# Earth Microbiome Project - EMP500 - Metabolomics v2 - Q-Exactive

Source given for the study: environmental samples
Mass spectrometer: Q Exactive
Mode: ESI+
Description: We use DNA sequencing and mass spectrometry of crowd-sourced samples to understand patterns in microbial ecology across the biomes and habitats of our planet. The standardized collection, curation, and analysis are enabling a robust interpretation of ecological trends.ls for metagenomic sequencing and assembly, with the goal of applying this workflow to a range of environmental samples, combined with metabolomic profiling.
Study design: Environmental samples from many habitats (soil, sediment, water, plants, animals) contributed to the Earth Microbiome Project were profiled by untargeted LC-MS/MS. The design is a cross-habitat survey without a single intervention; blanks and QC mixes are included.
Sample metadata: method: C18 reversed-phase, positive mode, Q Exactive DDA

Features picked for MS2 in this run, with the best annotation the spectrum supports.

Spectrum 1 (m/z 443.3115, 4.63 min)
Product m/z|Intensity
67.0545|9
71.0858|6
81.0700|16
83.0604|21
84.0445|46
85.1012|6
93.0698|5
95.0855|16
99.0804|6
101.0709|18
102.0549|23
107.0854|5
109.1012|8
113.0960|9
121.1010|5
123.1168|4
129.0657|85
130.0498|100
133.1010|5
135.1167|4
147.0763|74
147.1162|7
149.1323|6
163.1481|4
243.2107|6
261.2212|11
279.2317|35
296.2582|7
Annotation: Likely formula C23H42N2O6 ([M+H]+, ion C23H43N2O6+). Likely class: Carboxylic acids and derivatives.
Annotated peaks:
- 296.2582 C18H34NO2+
- 279.2317 C18H31O2+
- 261.2212 C18H29O+
- 243.2107 C18H27+
- 149.1323 C11H17+
- 147.1162 C11H15+
- 147.0763 C5H11N2O3+
- 130.0498 C5H8NO3+
- 129.0657 C5H9N2O2+
- 123.1168 C9H15+
- 113.0960 C7H13O+
- 109.1012 C8H13+
- 107.0854 C8H11+
- 102.0549 C4H8NO2+
- 101.0709 C4H9N2O+
- 99.0804 C6H11O+
- 95.0855 C7H11+
- 93.0698 C7H9+
- 85.1012 C6H13+
- 84.0445 C4H6NO+
- 83.0604 C4H7N2+
- 81.0700 C6H9+
- 71.0858 C5H11+
- 67.0545 C5H7+

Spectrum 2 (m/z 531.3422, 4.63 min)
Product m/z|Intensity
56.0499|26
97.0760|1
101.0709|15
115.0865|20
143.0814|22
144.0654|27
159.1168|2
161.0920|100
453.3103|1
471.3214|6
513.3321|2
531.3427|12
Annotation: The ion is C30H47N2O6+. Likely class: Steroids and steroid derivatives.
Annotated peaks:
- 531.3427 C30H47N2O6+ (precursor)
- 471.3214 C28H43N2O4+ (loss of C2H4O2)
- 161.0920 C6H13N2O3+
- 144.0654 C6H10NO3+
- 143.0814 C6H11N2O2+
- 115.0865 C5H11N2O+
- 101.0709 C4H9N2O+
- 56.0499 C3H6N+

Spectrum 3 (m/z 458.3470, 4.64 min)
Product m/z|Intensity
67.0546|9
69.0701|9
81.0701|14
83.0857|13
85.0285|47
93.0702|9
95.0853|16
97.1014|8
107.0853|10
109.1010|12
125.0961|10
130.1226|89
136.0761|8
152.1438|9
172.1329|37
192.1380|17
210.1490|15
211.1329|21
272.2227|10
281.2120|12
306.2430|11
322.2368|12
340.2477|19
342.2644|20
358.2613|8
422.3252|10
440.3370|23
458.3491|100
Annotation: Lipid: CAR 18:1;O2 (C25H47NO6, [M+H]+). Only the carbons, unsaturation and extra oxygens of the chain are known.
Annotated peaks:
- 458.3491 C25H48NO6+ (precursor)
- 440.3370 C25H46NO5+ (loss of H2O)
- 422.3252 C25H44NO4+ (loss of 2 H2O)
- 342.2644 C19H36NO4+
- 340.2477 C19H34NO4+
- 272.2227 C15H30NO3+
- 211.1329 C12H19O3+
- 210.1490 C12H20NO2+
- 192.1380 C12H18NO+
- 172.1329 C9H18NO2+
- 152.1438 C10H18N+
- 136.0761 C8H10NO+
- 130.1226 C7H16NO+
- 125.0961 C8H13O+
- 109.1010 C8H13+
- 107.0853 C8H11+
- 97.1014 C7H13+
- 95.0853 C7H11+
- 93.0702 C7H9+
- 85.0285 C4H5O2+
- 83.0857 C6H11+
- 81.0701 C6H9+
- 69.0701 C5H9+
- 67.0546 C5H7+

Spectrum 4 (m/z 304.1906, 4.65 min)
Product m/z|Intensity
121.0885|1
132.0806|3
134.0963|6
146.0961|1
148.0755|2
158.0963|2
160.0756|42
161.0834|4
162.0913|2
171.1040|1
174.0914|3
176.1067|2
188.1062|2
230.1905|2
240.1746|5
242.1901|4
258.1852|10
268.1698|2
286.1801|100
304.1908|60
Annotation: The ion is C18H26NO3+.
Annotated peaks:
- 304.1908 C18H26NO3+ (precursor)
- 286.1801 C18H24NO2+ (loss of H2O)
- 258.1852 C17H24NO+ (loss of CH2O2)
- 240.1746 C17H22N+ (loss of CH2O2 + H2O)
- 160.0756 C10H10NO+
- 134.0963 C9H12N+

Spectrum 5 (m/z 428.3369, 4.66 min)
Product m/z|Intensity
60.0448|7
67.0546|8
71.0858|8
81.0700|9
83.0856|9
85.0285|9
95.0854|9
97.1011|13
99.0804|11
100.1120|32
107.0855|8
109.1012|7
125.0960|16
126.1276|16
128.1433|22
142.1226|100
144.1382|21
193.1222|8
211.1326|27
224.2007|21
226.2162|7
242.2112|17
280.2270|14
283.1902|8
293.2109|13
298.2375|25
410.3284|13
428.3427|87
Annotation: Unknown.

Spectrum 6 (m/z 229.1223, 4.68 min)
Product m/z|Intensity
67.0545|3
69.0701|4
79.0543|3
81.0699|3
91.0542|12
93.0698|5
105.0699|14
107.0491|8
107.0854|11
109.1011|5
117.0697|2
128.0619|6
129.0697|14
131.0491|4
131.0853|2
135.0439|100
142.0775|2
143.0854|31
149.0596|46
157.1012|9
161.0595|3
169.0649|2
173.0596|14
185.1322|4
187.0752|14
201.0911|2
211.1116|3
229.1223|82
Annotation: The ion is C15H17O2+.
Annotated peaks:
- 229.1223 C15H17O2+ (precursor)
- 187.0752 C12H11O2+ (loss of C3H6)
- 173.0596 C11H9O2+ (loss of C4H8)
- 157.1012 C12H13+ (loss of C3H4O2)
- 149.0596 C9H9O2+ (loss of C6H8)
- 143.0854 C11H11+ (loss of C4H6O2)
- 135.0439 C8H7O2+ (loss of C7H10)
- 131.0491 C9H7O+ (loss of C6H10O)
- 129.0697 C10H9+
- 109.1011 C8H13+
- 107.0854 C8H11+
- 107.0491 C7H7O+
- 105.0699 C8H9+
- 93.0698 C7H9+
- 91.0542 C7H7+

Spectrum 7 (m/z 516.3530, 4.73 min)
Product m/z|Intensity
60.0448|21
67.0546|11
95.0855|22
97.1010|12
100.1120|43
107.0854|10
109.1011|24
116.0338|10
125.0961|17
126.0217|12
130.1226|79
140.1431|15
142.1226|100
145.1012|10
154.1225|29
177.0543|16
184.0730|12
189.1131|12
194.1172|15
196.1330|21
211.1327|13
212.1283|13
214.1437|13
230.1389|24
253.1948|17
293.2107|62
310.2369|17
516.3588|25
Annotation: Formula C27H49NO8 ([M+H]+), rings plus double bonds: 4. No structure assigned.
Annotated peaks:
- 516.3588 C27H50NO8+ (precursor)
- 310.2369 C18H32NO3+
- 293.2107 C18H29O3+
- 253.1948 C19H25+
- 230.1389 C11H20NO4+
- 214.1437 C11H20NO3+
- 212.1283 C11H18NO3+
- 211.1327 C12H19O3+
- 196.1330 C11H18NO2+
- 194.1172 C11H16NO2+
- 184.0730 C9H12O4+•
- 177.0543 C10H9O3+
- 154.1225 C9H16NO+
- 145.1012 C11H13+
- 142.1226 C8H16NO+
- 140.1431 C9H18N+
- 130.1226 C7H16NO+
- 125.0961 C8H13O+
- 116.0338 C4H6NO3+
- 109.1011 C8H13+
- 107.0854 C8H11+
- 100.1120 C6H14N+
- 97.1010 C7H13+
- 95.0855 C7H11+
- 67.0546 C5H7+
- 60.0448 C2H6NO+

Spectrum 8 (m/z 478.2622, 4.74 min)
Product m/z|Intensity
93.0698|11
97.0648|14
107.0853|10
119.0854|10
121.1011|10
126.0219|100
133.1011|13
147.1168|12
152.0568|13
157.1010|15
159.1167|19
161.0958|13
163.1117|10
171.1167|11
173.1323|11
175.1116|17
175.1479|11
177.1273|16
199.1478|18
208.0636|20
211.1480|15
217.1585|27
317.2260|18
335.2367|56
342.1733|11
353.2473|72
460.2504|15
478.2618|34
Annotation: Level 3: related to the [M+H-2H2O]+ ion of taurohyocholic acid, CC(CCC(=O)NCCS(=O)(=O)O)C1CCC2C3C(O)C(O)C4CC(O)CCC4(C)C3CCC12C, with -H2 (-2.0157 Da). That gives C26H40NO5S+. Treat the relationship as a lead only.
Annotated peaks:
- 478.2618 C26H40NO5S+ (precursor)
- 460.2504 C26H38NO4S+ (loss of H2O)
- 353.2473 C24H33O2+
- 335.2367 C24H31O+
- 317.2260 C24H29+
- 211.1480 C16H19+
- 208.0636 C7H14NO4S+
- 199.1478 C15H19+
- 177.1273 C12H17O+
- 175.1479 C13H19+
- 175.1116 C12H15O+
- 173.1323 C13H17+
- 171.1167 C13H15+
- 163.1117 C11H15O+
- 161.0958 C11H13O+
- 159.1167 C12H15+
- 157.1010 C12H13+
- 147.1168 C11H15+
- 126.0219 C2H8NO3S+
- 119.0854 C9H11+
- 107.0853 C8H11+
- 93.0698 C7H9+

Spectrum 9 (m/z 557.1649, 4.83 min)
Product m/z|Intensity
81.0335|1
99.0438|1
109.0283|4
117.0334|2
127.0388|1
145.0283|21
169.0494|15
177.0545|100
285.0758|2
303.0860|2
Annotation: The ion is C28H29O12+. Likely class: Cinnamic acids and derivatives.
Annotated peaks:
- 177.0545 C10H9O3+
- 169.0494 C8H9O4+
- 145.0283 C9H5O2+

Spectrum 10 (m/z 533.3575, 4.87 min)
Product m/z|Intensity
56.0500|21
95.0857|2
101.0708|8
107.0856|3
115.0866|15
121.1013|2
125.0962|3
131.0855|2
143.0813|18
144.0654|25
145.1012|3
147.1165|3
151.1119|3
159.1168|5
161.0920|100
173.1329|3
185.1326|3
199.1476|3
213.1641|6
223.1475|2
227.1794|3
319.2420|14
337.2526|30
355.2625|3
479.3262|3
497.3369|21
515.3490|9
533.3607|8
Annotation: Best ion formula, uncertain: C30H49N2O6+.
Annotated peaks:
- 533.3607 C30H49N2O6+ (precursor)
- 515.3490 C30H47N2O5+ (loss of H2O)
- 497.3369 C30H45N2O4+ (loss of 2 H2O)
- 337.2526 C24H33O+
- 213.1641 C16H21+
- 161.0920 C6H13N2O3+
- 159.1168 C12H15+
- 144.0654 C6H10NO3+
- 143.0813 C6H11N2O2+
- 115.0866 C5H11N2O+
- 101.0708 C4H9N2O+
- 56.0500 C3H6N+

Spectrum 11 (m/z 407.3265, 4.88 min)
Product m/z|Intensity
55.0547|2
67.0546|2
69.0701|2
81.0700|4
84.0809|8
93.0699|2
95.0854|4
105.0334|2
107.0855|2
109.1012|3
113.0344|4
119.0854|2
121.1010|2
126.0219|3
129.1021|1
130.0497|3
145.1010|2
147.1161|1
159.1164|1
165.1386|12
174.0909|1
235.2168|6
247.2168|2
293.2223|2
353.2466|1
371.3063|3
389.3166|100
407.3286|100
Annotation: The ion is C24H43N2O3+.
Annotated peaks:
- 407.3286 C24H43N2O3+ (precursor)
- 389.3166 C24H41N2O2+ (loss of H2O)
- 235.2168 C15H27N2+
- 165.1386 C10H17N2+
- 113.0344 C4H5N2O2+
- 84.0809 C5H10N+

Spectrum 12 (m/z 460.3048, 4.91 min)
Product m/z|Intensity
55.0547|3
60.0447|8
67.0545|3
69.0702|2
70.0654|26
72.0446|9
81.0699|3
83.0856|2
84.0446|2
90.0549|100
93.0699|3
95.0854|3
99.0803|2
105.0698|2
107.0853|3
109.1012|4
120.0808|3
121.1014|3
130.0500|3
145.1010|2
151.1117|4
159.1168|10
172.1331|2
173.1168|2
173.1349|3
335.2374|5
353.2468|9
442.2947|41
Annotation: The ion is C27H42NO5+.
Annotated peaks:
- 442.2947 C27H40NO4+ (loss of H2O)
- 353.2468 C24H33O2+
- 335.2374 C24H31O+
- 159.1168 C12H15+
- 90.0549 C3H8NO2+
- 72.0446 C3H6NO+
- 70.0654 C4H8N+
- 60.0447 C2H6NO+
